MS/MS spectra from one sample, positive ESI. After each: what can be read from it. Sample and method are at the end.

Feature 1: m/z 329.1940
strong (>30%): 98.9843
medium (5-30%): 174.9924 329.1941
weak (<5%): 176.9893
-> Ion C15H30NaO6+, likely [M+Na]+ of C15H30O6; structure open. This ion alone may not settle the call. (p = 0.93). It comes off at 9.4 min.

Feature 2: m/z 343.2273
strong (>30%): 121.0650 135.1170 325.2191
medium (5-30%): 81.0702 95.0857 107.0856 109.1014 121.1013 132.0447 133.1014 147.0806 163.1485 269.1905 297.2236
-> Ion C22H31O3+, likely [M+H]+ of C22H30O3; structure open. Likely class: Steroids and steroid derivatives. (p = 0.94). It comes off at 9.5 min.
Assigned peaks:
81.0702 = C6H9+
95.0857 = C7H11+
107.0856 = C8H11+
109.1014 = C8H13+
121.0650 = C8H9O+
121.1013 = C9H13+
135.1170 = C10H15+
147.0806 = C10H11O+ loss of C12H20O2
163.1485 = C12H19+ loss of C10H12O3
269.1905 = C19H25O+ loss of C3H6O2
Chance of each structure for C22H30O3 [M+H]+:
3-oxo-23,24-bisnorchola-1,4-dien-22-oate, CC(C(=O)O)C1CCC2C3CCC4=CC(=O)C=CC4(C)C3CCC12C (0.34)
something else (0.66)

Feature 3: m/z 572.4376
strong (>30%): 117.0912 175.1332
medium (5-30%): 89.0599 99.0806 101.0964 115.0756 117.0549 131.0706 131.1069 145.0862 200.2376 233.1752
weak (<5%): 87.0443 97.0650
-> Ion C28H62NO10+, likely [M+NH4]+ of C28H58O10; structure open. (p = 0.98). It comes off at 9.5 min.
Assigned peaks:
87.0443 = C4H7O2+
89.0599 = C4H9O2+
97.0650 = C6H9O+
99.0806 = C6H11O+
101.0964 = C6H13O+
115.0756 = C6H11O2+
117.0549 = C5H9O3+
117.0912 = C6H13O2+
131.0706 = C6H11O3+
131.1069 = C7H15O2+
145.0862 = C7H13O3+
175.1332 = C9H19O3+
200.2376 = C13H30N+
233.1752 = C12H25O4+
Chance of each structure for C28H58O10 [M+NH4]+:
COCC(C)OCC(C)OCC(C)OCC(C)OCC(C)OCC(C)OCC(C)OCC(C)OCC(C)O (0.22)
COC(C)COC(C)COC(C)COC(C)COC(C)COC(C)COC(C)COC(C)COC(C)CO (0.12)
something else (0.66)

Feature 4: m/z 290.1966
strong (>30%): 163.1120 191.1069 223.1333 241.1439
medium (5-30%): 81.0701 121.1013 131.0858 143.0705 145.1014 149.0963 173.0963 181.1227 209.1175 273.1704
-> Composition C14H28NO5+; not identified further. Likely class: Fatty Acyls. (p = 1.00). It comes off at 8.9 min.
Assigned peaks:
81.0701 = C6H9+
121.1013 = C9H13+ loss of C5H15NO5
131.0858 = C10H11+ loss of C4H17NO5
143.0705 = C7H11O3+ loss of C7H17NO2
145.1014 = C11H13+ loss of C3H15NO5
149.0963 = C10H13O+ loss of C4H15NO4
163.1120 = C11H15O+ loss of C3H13NO4
173.0963 = C12H13O+ loss of C2H15NO4
181.1227 = C11H17O2+ loss of C3H11NO3
191.1069 = C12H15O2+ loss of C2H13NO3
209.1175 = C12H17O3+ loss of C2H11NO2
223.1333 = C13H19O3+ loss of CH9NO2
241.1439 = C13H21O4+ loss of CH7NO
273.1704 = C14H25O5+ loss of NH3

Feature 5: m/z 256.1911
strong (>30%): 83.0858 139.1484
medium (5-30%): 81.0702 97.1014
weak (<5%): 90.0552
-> Composition C14H26NO3+; not identified further. (p = 1.00). It comes off at 9.1 min.
Assigned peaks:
81.0702 = C6H9+ loss of C8H17NO3
83.0858 = C6H11+ loss of C8H15NO3
90.0552 = C3H8NO2+ loss of C11H18O
97.1014 = C7H13+ loss of C7H13NO3
139.1484 = C10H19+ loss of C4H7NO3

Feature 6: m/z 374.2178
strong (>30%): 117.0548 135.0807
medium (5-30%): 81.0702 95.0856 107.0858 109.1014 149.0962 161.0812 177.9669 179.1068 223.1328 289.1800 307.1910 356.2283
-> Ion C18H32NO7+, likely [M+NH4]+ of C18H28O7; structure open. (p = 0.96). It comes off at 8.7 min.
Assigned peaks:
81.0702 = C6H9+
95.0856 = C7H11+
107.0858 = C8H11+
109.1014 = C8H13+
117.0548 = C5H9O3+
135.0807 = C9H11O+
149.0962 = C10H13O+
161.0812 = C7H13O4+
179.1068 = C11H15O2+ loss of C7H17NO5
223.1328 = C13H19O3+ loss of C5H13NO4

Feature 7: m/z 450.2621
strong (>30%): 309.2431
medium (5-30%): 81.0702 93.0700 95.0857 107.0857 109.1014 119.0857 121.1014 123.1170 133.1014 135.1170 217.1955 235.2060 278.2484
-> LPE 16:2, C21H40NO7P, [M+H]+; lysophosphatidylethanolamine by its class-specific fragments. It comes off at 9.5 min.
Assigned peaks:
81.0702 = C6H9+
93.0700 = C7H9+
95.0857 = C7H11+
107.0857 = C8H11+
109.1014 = C8H13+
119.0857 = C9H11+
121.1014 = C9H13+
123.1170 = C9H15+
135.1170 = C10H15+
217.1955 = C16H25+
235.2060 = C16H27O+
278.2484 = C18H32NO+ loss of C3H9O6P
309.2431 = C19H33O3+ loss of C2H8NO4P

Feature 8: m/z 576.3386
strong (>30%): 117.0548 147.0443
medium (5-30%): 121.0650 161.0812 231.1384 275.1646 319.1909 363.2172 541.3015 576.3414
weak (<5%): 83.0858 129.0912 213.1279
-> Ion C28H50NO11+, likely [M+NH4]+ of C28H46O11; structure open. (p = 0.96). It comes off at 8.8 min.
Assigned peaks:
83.0858 = C6H11+
117.0548 = C5H9O3+
121.0650 = C8H9O+
129.0912 = C7H13O2+
147.0443 = C9H7O2+
161.0812 = C7H13O4+
213.1279 = C15H17O+
231.1384 = C15H19O2+
275.1646 = C17H23O3+
541.3015 = C28H45O10+ loss of H2O + NH3
576.3414 = precursor

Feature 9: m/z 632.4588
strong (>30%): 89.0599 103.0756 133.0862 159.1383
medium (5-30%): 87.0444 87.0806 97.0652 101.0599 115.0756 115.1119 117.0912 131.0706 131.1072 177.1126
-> Ion C30H66NO12+, likely [M+NH4]+ of C30H62O12; structure open. (p = 0.98). It comes off at 8.8 min.
Assigned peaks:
87.0444 = C4H7O2+
87.0806 = C5H11O+
89.0599 = C4H9O2+
97.0652 = C6H9O+
101.0599 = C5H9O2+
103.0756 = C5H11O2+
115.0756 = C6H11O2+
115.1119 = C7H15O+
117.0912 = C6H13O2+
131.0706 = C6H11O3+
131.1072 = C7H15O2+
159.1383 = C9H19O2+
177.1126 = C8H17O4+

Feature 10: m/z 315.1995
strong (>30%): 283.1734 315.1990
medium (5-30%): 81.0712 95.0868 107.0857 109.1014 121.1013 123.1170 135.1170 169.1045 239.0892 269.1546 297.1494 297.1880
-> The ion is best explained as C17H31O3S+. It comes off at 9.1 min.
Assigned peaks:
107.0857 = C8H11+
109.1014 = C8H13+
121.1013 = C9H13+ loss of C8H18O3S
123.1170 = C9H15+ loss of C8H16O3S
135.1170 = C10H15+ loss of C7H16O3S
169.1045 = C10H17S+ loss of C7H14O3
283.1734 = C16H27O2S+ loss of CH4O
297.1880 = C17H29O2S+ loss of H2O
315.1990 = precursor

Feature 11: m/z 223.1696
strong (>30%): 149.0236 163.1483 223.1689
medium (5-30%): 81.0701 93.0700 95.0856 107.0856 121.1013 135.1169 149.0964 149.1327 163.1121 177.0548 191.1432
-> Composition C14H23O2+; not identified further. (p = 1.00). It comes off at 9.0 min.
Assigned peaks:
81.0701 = C6H9+ loss of C8H14O2
93.0700 = C7H9+ loss of C7H14O2
95.0856 = C7H11+ loss of C7H12O2
107.0856 = C8H11+ loss of C6H12O2
121.1013 = C9H13+ loss of C5H10O2
135.1169 = C10H15+ loss of C4H8O2
149.0964 = C10H13O+ loss of C4H10O
149.1327 = C11H17+ loss of C3H6O2
163.1121 = C11H15O+ loss of C3H8O
163.1483 = C12H19+ loss of C2H4O2
191.1432 = C13H19O+ loss of CH4O
223.1689 = precursor

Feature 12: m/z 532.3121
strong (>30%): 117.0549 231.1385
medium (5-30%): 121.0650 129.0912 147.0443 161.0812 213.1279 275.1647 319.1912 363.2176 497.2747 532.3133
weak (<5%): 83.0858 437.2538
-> Ion C26H46NO10+, likely [M+NH4]+ of C26H42O10; structure open. (p = 0.95). It comes off at 8.8 min.
Assigned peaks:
83.0858 = C6H11+
117.0549 = C5H9O3+
121.0650 = C8H9O+
129.0912 = C7H13O2+
147.0443 = C9H7O2+
161.0812 = C7H13O4+
213.1279 = C15H17O+
231.1385 = C15H19O2+
275.1647 = C17H23O3+
437.2538 = C24H37O7+ loss of C2H9NO3
497.2747 = C26H41O9+ loss of H2O + NH3
532.3133 = precursor

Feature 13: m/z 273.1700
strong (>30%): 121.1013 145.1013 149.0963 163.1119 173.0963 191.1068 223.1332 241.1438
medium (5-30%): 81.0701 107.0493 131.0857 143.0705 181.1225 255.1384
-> Ion C14H25O5+, likely [M+H]+ of C14H24O5; structure open. (p = 0.99). It comes off at 8.9 min.
Assigned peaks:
81.0701 = C6H9+ loss of C8H16O5
107.0493 = C7H7O+ loss of C7H18O4
121.1013 = C9H13+ loss of C5H12O5
131.0857 = C10H11+ loss of C4H14O5
143.0705 = C7H11O3+ loss of C7H14O2
145.1013 = C11H13+ loss of C3H12O5
149.0963 = C10H13O+ loss of C4H12O4
163.1119 = C11H15O+ loss of C3H10O4
173.0963 = C12H13O+ loss of C2H12O4
181.1225 = C11H17O2+ loss of C3H8O3
191.1068 = C12H15O2+ loss of C2H10O3
223.1332 = C13H19O3+ loss of CH6O2
241.1438 = C13H21O4+ loss of CH4O

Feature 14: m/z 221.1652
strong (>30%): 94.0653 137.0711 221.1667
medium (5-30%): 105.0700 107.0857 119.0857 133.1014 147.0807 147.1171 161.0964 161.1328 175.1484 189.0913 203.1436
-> Ion C13H21N2O+, likely [M+H]+ of C13H20N2O; structure open. (p = 0.99). It comes off at 9.1 min.
Assigned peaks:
94.0653 = C6H8N+ loss of C7H13NO
105.0700 = C8H9+ loss of C5H12N2O
107.0857 = C8H11+ loss of C5H10N2O
119.0857 = C9H11+ loss of C4H10N2O
137.0711 = C7H9N2O+ loss of C6H12
147.0807 = C10H11O+ loss of C3H10N2
147.1171 = C11H15+ loss of C2H6N2O
161.0964 = C11H13O+ loss of C2H8N2
161.1328 = C12H17+ loss of CH4N2O
221.1667 = precursor

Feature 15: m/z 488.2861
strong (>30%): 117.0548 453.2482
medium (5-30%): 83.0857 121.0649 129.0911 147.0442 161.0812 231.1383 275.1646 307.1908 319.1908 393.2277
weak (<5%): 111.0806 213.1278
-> Ion C24H42NO9+, likely [M+NH4]+ of C24H38O9; structure open. (p = 0.90). It comes off at 8.8 min.
Assigned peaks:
83.0857 = C6H11+
111.0806 = C7H11O+
117.0548 = C5H9O3+
121.0649 = C8H9O+
129.0911 = C7H13O2+
147.0442 = C9H7O2+
161.0812 = C7H13O4+
213.1278 = C15H17O+
231.1383 = C15H19O2+
307.1908 = C18H27O4+ loss of C6H15NO5
393.2277 = C22H33O6+ loss of C2H9NO3
453.2482 = C24H37O8+ loss of H2O + NH3

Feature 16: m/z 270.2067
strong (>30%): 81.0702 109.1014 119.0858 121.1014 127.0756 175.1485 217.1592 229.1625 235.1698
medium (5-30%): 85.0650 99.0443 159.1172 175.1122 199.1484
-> Composition C15H28NO3+; not identified further. (p = 1.00). It comes off at 9.1 min.
Assigned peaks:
81.0702 = C6H9+ loss of C9H19NO3
85.0650 = C5H9O+ loss of C10H19NO2
99.0443 = C5H7O2+ loss of C10H21NO
109.1014 = C8H13+ loss of C7H15NO3
119.0858 = C9H11+ loss of C6H17NO3
121.1014 = C9H13+ loss of C6H15NO3
127.0756 = C7H11O2+ loss of C8H17NO
159.1172 = C12H15+ loss of C3H13NO3
175.1122 = C12H15O+ loss of C3H13NO2
175.1485 = C13H19+ loss of C2H9NO3
199.1484 = C15H19+ loss of H9NO3
217.1592 = C15H21O+ loss of 2 H2O + NH3
235.1698 = C15H23O2+ loss of H2O + NH3

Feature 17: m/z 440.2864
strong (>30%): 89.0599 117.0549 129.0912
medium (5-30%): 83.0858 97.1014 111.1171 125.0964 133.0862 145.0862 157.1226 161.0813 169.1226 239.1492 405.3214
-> Ion C20H42NO9+, likely [M+NH4]+ of C20H38O9; structure open. (p = 0.92). It comes off at 9.1 min.
Assigned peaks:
83.0858 = C6H11+
89.0599 = C4H9O2+
97.1014 = C7H13+
111.1171 = C8H15+
117.0549 = C5H9O3+
125.0964 = C8H13O+
129.0912 = C7H13O2+
145.0862 = C7H13O3+
157.1226 = C9H17O2+
161.0813 = C7H13O4+
169.1226 = C10H17O2+
239.1492 = C10H23O6+

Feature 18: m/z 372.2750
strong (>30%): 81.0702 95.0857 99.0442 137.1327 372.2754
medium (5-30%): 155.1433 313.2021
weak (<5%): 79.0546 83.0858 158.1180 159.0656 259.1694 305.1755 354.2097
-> Composition C20H38NO5+; not identified further. (p = 0.99). It comes off at 8.7 min.
Assigned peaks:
79.0546 = C6H7+
81.0702 = C6H9+
83.0858 = C6H11+
95.0857 = C7H11+
99.0442 = C5H7O2+
137.1327 = C10H17+
155.1433 = C10H19O+
158.1180 = C8H16NO2+
159.0656 = C7H11O4+
259.1694 = C17H23O2+ loss of C3H15NO3
313.2021 = C17H29O5+ loss of C3H9N
372.2754 = precursor

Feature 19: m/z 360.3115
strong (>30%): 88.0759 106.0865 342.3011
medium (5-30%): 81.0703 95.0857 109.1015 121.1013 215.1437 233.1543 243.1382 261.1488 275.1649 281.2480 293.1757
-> Ion C20H42NO4+, likely [M+H]+ of C20H41NO4; structure open. (p = 0.96). It comes off at 9.5 min.
Assigned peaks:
81.0703 = C6H9+
88.0759 = C4H10NO+
95.0857 = C7H11+
106.0865 = C4H12NO2+
109.1015 = C8H13+
121.1013 = C9H13+
281.2480 = C18H33O2+ loss of C2H9NO2
342.3011 = C20H40NO3+ loss of H2O
Chance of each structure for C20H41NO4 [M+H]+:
16-hydroxy-N,N-bis(2-hydroxyethyl)hexadecanamide, O=C(CCCCCCCCCCCCCCCO)N(CCO)CCO (0.51)
something else (0.49)

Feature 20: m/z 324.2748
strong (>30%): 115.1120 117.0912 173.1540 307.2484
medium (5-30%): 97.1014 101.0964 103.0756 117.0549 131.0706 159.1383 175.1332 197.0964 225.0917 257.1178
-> Ion C16H38NO5+, likely [M+NH4]+ of C16H34O5; structure open. (p = 0.99). It comes off at 9.0 min.
Assigned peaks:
97.1014 = C7H13+
101.0964 = C6H13O+
103.0756 = C5H11O2+
115.1120 = C7H15O+
117.0549 = C5H9O3+
117.0912 = C6H13O2+
131.0706 = C6H11O3+ loss of C10H27NO2
159.1383 = C9H19O2+ loss of C7H19NO3
173.1540 = C10H21O2+ loss of C6H17NO3
175.1332 = C9H19O3+ loss of C7H19NO2
307.2484 = C16H35O5+ loss of NH3
Chance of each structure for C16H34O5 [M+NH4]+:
3-[3-[3-(3-butoxypropoxy)propoxy]propoxy]propan-1-ol, CCCCOCCCOCCCOCCCOCCCO (0.10)
CCCCOCC(C)OCC(C)OCC(C)OCC(C)O (0.09)
something else (0.81)

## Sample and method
Source given for the study: environmental samples
MS platform: Q Exactive
Study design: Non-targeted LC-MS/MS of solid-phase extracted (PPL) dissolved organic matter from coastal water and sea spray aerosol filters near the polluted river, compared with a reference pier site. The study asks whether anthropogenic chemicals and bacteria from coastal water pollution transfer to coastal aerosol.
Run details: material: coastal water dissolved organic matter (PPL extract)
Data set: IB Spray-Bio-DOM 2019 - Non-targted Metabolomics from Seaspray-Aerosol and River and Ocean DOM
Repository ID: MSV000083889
